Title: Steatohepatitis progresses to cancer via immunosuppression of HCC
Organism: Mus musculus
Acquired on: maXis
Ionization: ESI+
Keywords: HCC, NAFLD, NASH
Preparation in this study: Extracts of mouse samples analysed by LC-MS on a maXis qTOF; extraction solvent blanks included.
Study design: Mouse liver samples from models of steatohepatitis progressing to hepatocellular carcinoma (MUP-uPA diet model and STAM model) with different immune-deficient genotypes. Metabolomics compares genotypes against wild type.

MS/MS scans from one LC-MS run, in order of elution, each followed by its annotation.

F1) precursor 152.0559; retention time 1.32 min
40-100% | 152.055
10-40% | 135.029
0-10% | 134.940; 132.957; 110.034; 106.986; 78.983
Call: Composition C5H6N5O+; not identified further. Possibly formed in the source.
Annotated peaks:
  152.055 = C5H6N5O+ (precursor)
  135.029 = C5H3N4O+
  110.034 = C4H4N3O+

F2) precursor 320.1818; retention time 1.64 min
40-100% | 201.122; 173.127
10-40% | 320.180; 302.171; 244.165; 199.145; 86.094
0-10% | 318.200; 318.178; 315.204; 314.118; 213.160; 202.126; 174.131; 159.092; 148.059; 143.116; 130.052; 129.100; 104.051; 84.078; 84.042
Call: Ion C13H26N3O6+, likely [M+H]+ of C13H25N3O6; structure open.
Annotated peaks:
  320.180 = C13H26N3O6+ (precursor)
  302.171 = C13H24N3O5+
  244.165 = C11H22N3O3+
  201.122 = C9H17N2O3+
  173.127 = C8H17N2O2+
  159.092 = C10H11N2+
  148.059 = C5H10NO4+

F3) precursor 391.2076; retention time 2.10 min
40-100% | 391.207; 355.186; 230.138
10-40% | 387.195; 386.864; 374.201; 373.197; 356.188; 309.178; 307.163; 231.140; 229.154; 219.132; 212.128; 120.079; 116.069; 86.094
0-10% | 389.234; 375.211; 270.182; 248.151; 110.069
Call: Ion C17H31N2O8+, likely [M+H]+ of C17H30N2O8; structure open.
Annotated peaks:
  391.207 = C17H31N2O8+ (precursor)
  373.197 = C17H29N2O7+
  355.186 = C17H27N2O6+
  309.178 = C16H25N2O4+
  307.163 = C16H23N2O4+
  230.138 = C11H20NO4+
  229.154 = C11H21N2O3+
  219.132 = C9H19N2O4+
  212.128 = C11H18NO3+

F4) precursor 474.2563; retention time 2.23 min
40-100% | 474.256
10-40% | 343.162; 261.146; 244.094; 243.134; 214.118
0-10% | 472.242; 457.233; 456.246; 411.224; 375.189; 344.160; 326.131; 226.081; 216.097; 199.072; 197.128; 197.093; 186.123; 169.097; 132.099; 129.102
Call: Ion C20H36N5O8+, likely [M+H]+ of C20H35N5O8; structure open.
Annotated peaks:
  474.256 = C20H36N5O8+ (precursor)
  456.246 = C20H34N5O7+
  411.224 = C19H31N4O6+
  375.189 = C18H25N5O4+•
  344.160 = C18H22N3O4+
  326.131 = C14H20N3O6+
  261.146 = C14H19N3O2+•
  243.134 = C14H17N3O+•
  226.081 = C9H12N3O4+
  216.097 = C8H14N3O4+
  214.118 = C9H16N3O3+
  197.128 = C10H17N2O2+
  197.093 = C12H11N3+•
  186.123 = C8H16N3O2+
  169.097 = C8H13N2O2+
  129.102 = C6H13N2O+
Structure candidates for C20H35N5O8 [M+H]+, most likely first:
  0.10 CC(C)CC(NC(=O)C(CCC(=O)O)NC(=O)C(CC(N)=O)NC(=O)C(N)C(C)C)C(=O)O (in silico)
  0.05 CCC(C)C(NC(=O)C(CCC(=O)O)NC(=O)C(CC(N)=O)NC(=O)C(N)C(C)C)C(=O)O (in silico)
  0.85 none of these

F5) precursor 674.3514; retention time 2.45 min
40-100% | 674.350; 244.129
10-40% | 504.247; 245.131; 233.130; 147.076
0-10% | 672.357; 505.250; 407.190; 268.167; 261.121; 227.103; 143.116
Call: Ion C32H48N7O9+, likely [M+H]+ of C32H47N7O9; structure open.
Annotated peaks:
  674.350 = C32H48N7O9+ (precursor)
  504.247 = C29H34N3O5+
  407.190 = C19H27N4O6+
  268.167 = C18H22NO+
  261.121 = C14H17N2O3+
  147.076 = C5H11N2O3+
Structure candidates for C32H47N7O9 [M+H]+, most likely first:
  0.51 CC(N)C(=O)NC(C(=O)N1CCCC1C(=O)NC(Cc1ccc(O)cc1)C(=O)N1CCCC1C(=O)NC(CCC(N)=O)C(=O)O)C(C)C
  0.49 none of these
